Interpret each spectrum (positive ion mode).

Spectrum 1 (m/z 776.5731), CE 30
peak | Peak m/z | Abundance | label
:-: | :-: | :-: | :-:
1 | 57.071 | 324 | C4H9+
2 | 71.086 | 223 | C5H11+
3 | 73.065 | 183 | C4H9O+
4 | 85.102 | 142 | C6H13+
5 | 87.045 | 121 | C4H7O2+
6 | 89.060 | 999 | C4H9O2+
7 | 133.086 | 534 | C6H13O3+
8 | 177.113 | 155 | C8H17O4+
9 | 591.436 | 157 | 
Which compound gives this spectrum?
C38H82NO14+; most likely C38H78O14 as [M+NH4]+. No structure assigned. RT = 5.5 min.
Structure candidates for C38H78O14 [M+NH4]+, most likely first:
  CCCCCCCCCCCCOCCOCCOCCOCCOCCOCCOCCOCCOCCOCCOCCOCCOCCO 0.47
  other 0.53

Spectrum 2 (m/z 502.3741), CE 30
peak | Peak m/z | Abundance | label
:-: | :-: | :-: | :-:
1 | 57.071 | 137 | C4H9+
2 | 59.061 | 427 | 
3 | 71.086 | 375 | C5H11+
4 | 84.103 | 53 | 
5 | 85.102 | 244 | C6H13+
6 | 87.045 | 61 | C4H7O2+
7 | 89.060 | 999 | 
8 | 92.077 | 65 | 
9 | 93.070 | 80 | C7H9+
10 | 121.065 | 335 | C8H9O+
11 | 133.086 | 489 | 
12 | 134.968 | 54 | 
13 | 147.080 | 94 | C10H11O+
14 | 165.091 | 297 | C10H13O2+
15 | 177.112 | 98 | 
16 | 189.837 | 61 | 
17 | 247.205 | 304 | 
18 | 290.773 | 51 | 
19 | 291.232 | 172 | 
20 | 298.960 | 59 | 
21 | 359.206 | 119 | 
Annotation?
C27H52NO7+; most likely C27H48O7 as [M+NH4]+. No structure assigned. RT = 5.7 min.
Structure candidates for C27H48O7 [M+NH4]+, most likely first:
  CCCCCCCCCc1ccc(OCCOCCOCCOCCOCCOCCO)cc1 0.50
  CCCCCCC(C)(C)c1ccc(OCCOCCOCCOCCOCCOCCO)cc1 0.07
  other 0.43

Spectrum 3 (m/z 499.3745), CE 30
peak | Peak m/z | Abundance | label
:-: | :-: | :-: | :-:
1 | 57.071 | 51 | C4H9+
2 | 59.061 | 999 | C2H7N2+
3 | 71.086 | 144 | C5H11+
4 | 78.941 | 41 | 
5 | 85.102 | 99 | C6H13+
6 | 89.060 | 384 | 
7 | 91.906 | 57 | 
8 | 92.074 | 56 | 
9 | 92.079 | 114 | 
10 | 102.128 | 55 | C6H16N+
11 | 121.065 | 101 | C8H9O+
12 | 123.923 | 51 | 
13 | 133.086 | 244 | 
14 | 136.940 | 58 | 
15 | 165.091 | 139 | C10H13O2+
16 | 184.879 | 51 | 
17 | 247.205 | 123 | 
18 | 291.232 | 92 | 
19 | 315.717 | 54 | 
20 | 359.206 | 79 | 
What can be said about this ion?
The ion is C27H51N2O6+. This ion alone may not settle the call. RT = 5.7 min

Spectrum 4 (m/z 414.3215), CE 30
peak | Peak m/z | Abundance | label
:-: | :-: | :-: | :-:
1 | 57.071 | 327 | C4H9+
2 | 59.061 | 620 | 
3 | 71.086 | 751 | C5H11+
4 | 85.102 | 338 | C6H13+
5 | 89.060 | 999 | 
6 | 92.079 | 410 | 
7 | 100.138 | 156 | 
8 | 113.138 | 188 | 
9 | 121.065 | 726 | C8H9O+
10 | 128.022 | 165 | 
11 | 128.953 | 225 | 
12 | 133.086 | 371 | 
13 | 165.092 | 346 | C10H13O2+
14 | 271.153 | 422 | 
Annotation?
C23H44NO5+; most likely C23H40O5 as [M+NH4]+. No structure assigned. RT = 5.8 min

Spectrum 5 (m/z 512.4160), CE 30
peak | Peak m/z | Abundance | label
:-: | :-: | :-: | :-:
1 | 59.061 | 75 | 
2 | 89.060 | 999 | C4H9O2+
3 | 92.074 | 70 | 
4 | 92.079 | 103 | 
5 | 130.143 | 54 | 
6 | 133.086 | 762 | C6H13O3+
7 | 134.090 | 59 | 
8 | 144.915 | 57 | 
9 | 177.112 | 156 | C8H17O4+
10 | 193.236 | 65 | 
11 | 256.041 | 64 | 
12 | 269.754 | 72 | 
13 | 327.200 | 125 | 
Which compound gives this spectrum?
C26H58NO8+; most likely C26H54O8 as [M+NH4]+. No structure assigned. Likely class: Organooxygen compounds. RT = 5.8 min.
Structure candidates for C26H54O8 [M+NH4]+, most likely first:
  Dodecylheptaglycol, CCCCCCCCCCCCOCCOCCOCCOCCOCCOCCOCCO 0.30
  CCCCCCCCCCC(C)OCCOCCOCCOCCOCCOCCOCCO (in silico) 0.05
  other 0.65

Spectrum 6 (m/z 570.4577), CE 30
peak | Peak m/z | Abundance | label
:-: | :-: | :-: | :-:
1 | 59.061 | 74 | 
2 | 78.978 | 45 | 
3 | 89.060 | 999 | C4H9O2+
4 | 92.074 | 66 | 
5 | 133.086 | 602 | C6H13O3+
6 | 158.847 | 57 | 
7 | 177.112 | 151 | C8H17O4+
8 | 353.662 | 61 | 
9 | 358.414 | 53 | 
10 | 371.228 | 99 | C16H35O9+ (C13H29N lost)
11 | 372.131 | 58 | 
12 | 420.303 | 58 | 
13 | 474.055 | 65 | 
What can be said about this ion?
C29H64NO9+; most likely C29H60O9 as [M+NH4]+. No structure assigned. Likely class: Organooxygen compounds. RT = 6.3 min.
Structure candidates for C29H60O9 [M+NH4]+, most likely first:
  CCCCCCCCCCCC(C)OCCOCCOCCOCCOCCOCCOCCOCCO 0.26
  CCCCCCCCCCCCCOCCOCCOCCOCCOCCOCCOCCOCCO 0.14
  CCCCCCCCCCC(CC)OCCOCCOCCOCCOCCOCCOCCOCCO (in silico) 0.04
  CCCCCCC(CCCCCC)OCCOCCOCCOCCOCCOCCOCCOCCO (in silico) 0.03
  other 0.53

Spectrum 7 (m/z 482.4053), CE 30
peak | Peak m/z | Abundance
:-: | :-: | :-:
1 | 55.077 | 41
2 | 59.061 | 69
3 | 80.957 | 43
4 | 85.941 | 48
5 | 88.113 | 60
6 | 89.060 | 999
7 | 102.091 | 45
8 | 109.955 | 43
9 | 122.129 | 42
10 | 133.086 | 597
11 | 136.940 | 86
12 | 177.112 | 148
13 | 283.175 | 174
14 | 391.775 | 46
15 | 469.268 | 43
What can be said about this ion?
C25H56NO7+; most likely C25H52O7 as [M+NH4]+. No structure assigned. RT = 6.3 min.
Structure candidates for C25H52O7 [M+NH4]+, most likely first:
  CCCCCCCCCCCCCOCCOCCOCCOCCOCCOCCO 0.28
  CCCCCCCCCCCC(C)OCCOCCOCCOCCOCCOCCO (in silico) 0.06
  other 0.66

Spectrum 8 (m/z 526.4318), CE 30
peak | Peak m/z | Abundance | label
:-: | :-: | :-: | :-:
1 | 59.061 | 129 | 
2 | 71.086 | 52 | C5H11+
3 | 73.066 | 47 | C4H9O+
4 | 75.971 | 41 | 
5 | 88.113 | 55 | 
6 | 89.060 | 999 | 
7 | 90.064 | 52 | 
8 | 92.075 | 53 | 
9 | 104.107 | 52 | 
10 | 127.005 | 42 | 
11 | 128.953 | 53 | 
12 | 133.086 | 829 | 
13 | 177.112 | 135 | 
14 | 192.029 | 45 | 
15 | 327.200 | 102 | 
16 | 412.313 | 50 | 
17 | 520.609 | 51 | 
Best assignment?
C27H60NO8+; most likely C27H56O8 as [M+NH4]+. No structure assigned. Likely class: Organooxygen compounds. RT = 6.4 min.
Structure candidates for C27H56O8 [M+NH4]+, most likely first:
  CCCCCCCCCCCCCOCCOCCOCCOCCOCCOCCOCCO 0.19
  CCCCCCCCCCCC(C)OCCOCCOCCOCCOCCOCCOCCO (in silico) 0.10
  other 0.71

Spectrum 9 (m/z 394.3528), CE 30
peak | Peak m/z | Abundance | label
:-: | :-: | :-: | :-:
1 | 59.061 | 839 | 
2 | 89.060 | 999 | 
3 | 92.078 | 209 | 
4 | 133.086 | 625 | 
5 | 149.023 | 209 | 
6 | 151.097 | 230 | C6H15O4+
7 | 177.112 | 149 | 
8 | 195.123 | 519 | C8H19O5+ (C13H29N lost)
9 | 236.283 | 179 | 
Which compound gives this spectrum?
C21H48NO5+; most likely C21H44O5 as [M+NH4]+. No structure assigned. Likely class: Organooxygen compounds. RT = 6.7 min.
Structure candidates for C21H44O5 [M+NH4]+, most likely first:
  2-[2-[2-(2-tridecoxyethoxy)ethoxy]ethoxy]ethanol, CCCCCCCCCCCCCOCCOCCOCCOCCO 0.31
  CCCCCCCCCCCC(C)OCCOCCOCCOCCO (in silico) 0.03
  other 0.66

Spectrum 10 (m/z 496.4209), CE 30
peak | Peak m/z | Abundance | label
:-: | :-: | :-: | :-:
1 | 59.061 | 130 | 
2 | 89.060 | 999 | 
3 | 133.086 | 660 | 
4 | 177.112 | 124 | 
5 | 283.175 | 186 | C12H27O7+
6 | 327.195 | 44 | 
Which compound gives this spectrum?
C26H58NO7+; most likely C26H54O7 as [M+NH4]+. No structure assigned. RT = 6.8 min.
Structure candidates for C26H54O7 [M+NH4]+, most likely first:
  3,6,9,12,15,18-Hexaoxadotriacontan-1-ol, CCCCCCCCCCCCCCOCCOCCOCCOCCOCCOCCO 0.30
  CCCCCCCCCCCCC(C)OCCOCCOCCOCCOCCOCCO (in silico) 0.07
  other 0.63

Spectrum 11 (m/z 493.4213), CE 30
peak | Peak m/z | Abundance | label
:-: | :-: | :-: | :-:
1 | 59.061 | 999 | C2H7N2+
2 | 89.060 | 674 | 
3 | 92.078 | 185 | 
4 | 115.135 | 70 | 
5 | 128.954 | 85 | 
6 | 133.086 | 279 | 
7 | 215.121 | 75 | 
8 | 232.867 | 76 | 
9 | 283.175 | 107 | 
10 | 303.928 | 72 | 
Annotation?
The ion is C26H57N2O6+. This ion alone may not settle the call. RT = 6.9 min

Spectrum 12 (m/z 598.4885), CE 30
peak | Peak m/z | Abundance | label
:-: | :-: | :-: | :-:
1 | 53.959 | 110 | 
2 | 56.930 | 113 | 
3 | 59.061 | 371 | 
4 | 70.942 | 130 | 
5 | 71.086 | 302 | C5H11+
6 | 85.102 | 126 | C6H13+
7 | 89.060 | 999 | 
8 | 92.077 | 276 | 
9 | 112.861 | 137 | 
10 | 133.086 | 444 | 
11 | 388.660 | 127 | 
12 | 561.391 | 137 | 
Which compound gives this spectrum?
C31H68NO9+; most likely C31H64O9 as [M+NH4]+. No structure assigned. RT = 7.2 min.
Structure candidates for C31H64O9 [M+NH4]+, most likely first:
  CCCCCCCCCCCCCCCOCCOCCOCCOCCOCCOCCOCCOCCO 0.48
  CCCCCCCCCCCCCOCC(C)OCC(C)OCCOCCOCCOCCOCCOCCO 0.05
  CC(C)CCCC(C)CCCC(C)CCOCCOCCOCCOCCOCCOCCOCCOCCO 0.04
  other 0.43

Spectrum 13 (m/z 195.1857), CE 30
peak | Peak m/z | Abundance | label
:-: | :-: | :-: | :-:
1 | 55.055 | 46 | C4H7+ (C8H16N2 lost)
2 | 58.066 | 72 | C3H8N+ (C9H15N lost)
3 | 71.086 | 925 | C5H11+ (C7H12N2 lost)
4 | 81.071 | 51 | C6H9+ (C6H14N2 lost)
5 | 83.086 | 113 | C6H11+ (C6H12N2 lost)
6 | 98.097 | 715 | C6H12N+ (C6H11N lost)
7 | 100.113 | 999 | C6H14N+ (C6H9N lost)
8 | 118.123 | 41 | 
9 | 127.123 | 544 | C7H15N2+ (C5H8 lost)
10 | 141.139 | 54 | C8H17N2+ (C4H6 lost)
11 | 155.154 | 141 | 
12 | 156.139 | 53 | 
13 | 195.185 | 114 | C12H23N2+ (precursor)
Annotation?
The ion is C12H23N2+. RT = 7.3 min

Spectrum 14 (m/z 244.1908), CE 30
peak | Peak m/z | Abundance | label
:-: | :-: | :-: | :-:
1 | 57.071 | 470 | C4H9+ (C9H17NO3 lost)
2 | 69.070 | 516 | C5H9+ (C8H17NO3 lost)
3 | 75.065 | 253 | 
4 | 81.070 | 985 | C6H9+ (C7H17NO3 lost)
5 | 83.086 | 999 | C6H11+ (C7H15NO3 lost)
6 | 86.097 | 349 | 
7 | 92.074 | 566 | 
8 | 92.080 | 586 | 
9 | 93.070 | 487 | C7H9+ (C6H17NO3 lost)
10 | 95.086 | 318 | C7H11+ (C6H15NO3 lost)
11 | 97.101 | 904 | C7H13+ (C6H13NO3 lost)
12 | 98.976 | 798 | 
13 | 101.950 | 317 | 
14 | 104.993 | 240 | 
15 | 107.086 | 341 | C8H11+ (C5H15NO3 lost)
16 | 116.986 | 593 | 
17 | 119.019 | 828 | 
18 | 121.101 | 469 | C9H13+ (C4H13NO3 lost)
19 | 124.087 | 333 | 
20 | 142.035 | 660 | 
21 | 160.046 | 426 | 
22 | 161.066 | 685 | 
23 | 163.148 | 734 | C12H19+ (CH7NO3 lost)
24 | 177.980 | 312 | 
25 | 178.959 | 369 | 
26 | 179.076 | 389 | 
27 | 181.159 | 912 | C12H21O+ (CH5NO2 lost)
Which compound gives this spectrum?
The ion is C13H26NO3+. RT = 7.8 min

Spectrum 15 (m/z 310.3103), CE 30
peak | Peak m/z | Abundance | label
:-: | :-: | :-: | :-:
1 | 52.078 | 251 | 
2 | 57.071 | 382 | C4H9+
3 | 69.071 | 645 | C5H9+
4 | 81.071 | 510 | C6H9+
5 | 83.086 | 999 | C6H11+
6 | 85.101 | 372 | C6H13+
7 | 91.055 | 335 | C7H7+
8 | 92.076 | 367 | 
9 | 95.086 | 695 | C7H11+
10 | 97.101 | 532 | C7H13+
11 | 109.101 | 335 | C8H13+
12 | 111.117 | 436 | C8H15+ (C12H25NO lost)
13 | 121.101 | 504 | C9H13+ (C11H27NO lost)
14 | 135.117 | 354 | C10H15+ (C10H25NO lost)
15 | 293.281 | 318 | 
16 | 310.310 | 626 | C20H40NO+ (precursor)
What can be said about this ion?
The ion is C20H40NO+. RT = 8.1 min

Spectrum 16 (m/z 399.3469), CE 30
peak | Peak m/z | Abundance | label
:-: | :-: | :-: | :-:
1 | 51.902 | 296 | 
2 | 59.061 | 384 | 
3 | 69.071 | 369 | C5H9+
4 | 71.086 | 499 | C5H11+
5 | 87.108 | 322 | 
6 | 95.086 | 544 | C7H11+
7 | 101.060 | 999 | C5H9O2+
8 | 111.044 | 743 | C6H7O2+
9 | 129.055 | 523 | C6H9O3+
10 | 136.940 | 484 | 
11 | 311.293 | 529 | 
12 | 349.741 | 372 | 
Best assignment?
The ion is C24H47O4+. RT = 8.3 min.
Structure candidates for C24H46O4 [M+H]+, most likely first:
  bis(7-methyloctyl) hexanedioate, CC(C)CCCCCCOC(=O)CCCCC(=O)OCCCCCCC(C)C 0.11
  1-O-[(3R)-3-ethylheptyl] 6-O-(3-propylhexyl) hexanedioate, CCCCC(CC)CCOC(=O)CCCCC(=O)OCCC(CCC)CCC 0.07
  bis(2-ethylheptyl) hexanedioate, CCCCCC(CC)COC(=O)CCCCC(=O)OCC(CC)CCCCC (in silico) 0.06
  Dilauroyl peroxide, CCCCCCCCCCCC(=O)OOC(=O)CCCCCCCCCCC 0.06
  other 0.70

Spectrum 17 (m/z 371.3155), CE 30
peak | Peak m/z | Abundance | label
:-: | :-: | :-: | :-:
1 | 55.055 | 48 | C4H7+
2 | 57.071 | 165 | C4H9+ from *CCCC
3 | 71.086 | 118 | C5H11+
4 | 83.050 | 62 | C5H7O+
5 | 101.060 | 375 | C5H9O2+
6 | 104.993 | 43 | 
7 | 107.967 | 42 | 
8 | 111.044 | 506 | C6H7O2+
9 | 114.004 | 42 | 
10 | 129.055 | 999 | C6H9O3+
11 | 130.058 | 62 | 
12 | 147.065 | 376 | C6H11O4+
13 | 148.068 | 67 | 
14 | 151.009 | 41 | 
15 | 368.424 | 106 | 
16 | 369.427 | 63 | 
Which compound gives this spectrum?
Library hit: Di(2-ethylhexyl) adipate; C22H42O4; [M+H]+; CCCCC(CC)COC(=O)CCCCC(=O)OCC(CC)CCCC. Compound class: Lipids and lipid-like molecules / Fatty Acyls. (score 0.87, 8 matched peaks). RT = 8.5 min

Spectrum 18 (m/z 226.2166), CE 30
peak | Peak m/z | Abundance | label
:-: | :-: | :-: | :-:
1 | 58.066 | 999 | C3H8N+ (C11H20O lost)
2 | 62.983 | 842 | 
3 | 67.055 | 373 | C5H7+ (C9H21NO lost)
4 | 81.070 | 492 | C6H9+ (C8H19NO lost)
5 | 83.086 | 491 | C6H11+ (C8H17NO lost)
6 | 92.075 | 333 | 
7 | 95.086 | 805 | C7H11+ (C7H17NO lost)
8 | 102.128 | 523 | C6H16N+ (C8H12O lost)
9 | 104.993 | 355 | 
10 | 109.102 | 307 | C8H13+ (C6H15NO lost)
11 | 167.154 | 323 | 
12 | 226.217 | 466 | C14H28NO+ (precursor)
Annotation?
The ion is C14H28NO+. RT = 8.8 min

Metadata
Source: Homo sapiens
MS platform: Thermo Q Exactive Orbitrap
Study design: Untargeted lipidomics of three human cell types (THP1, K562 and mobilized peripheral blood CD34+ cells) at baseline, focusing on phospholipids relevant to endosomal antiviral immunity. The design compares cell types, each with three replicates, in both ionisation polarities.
Sample metadata: genotype: IFITM3 overexpression; strain: K562; material: cultured cells; group: K562 Oe-IFITM3; chromatography: Reversed phase; ACQUITY UPLC HSS T3 (150 x 2.1mm,1.8um)
Title: IFN-inducible phospholipid levels govern endosomal antiviral immunity
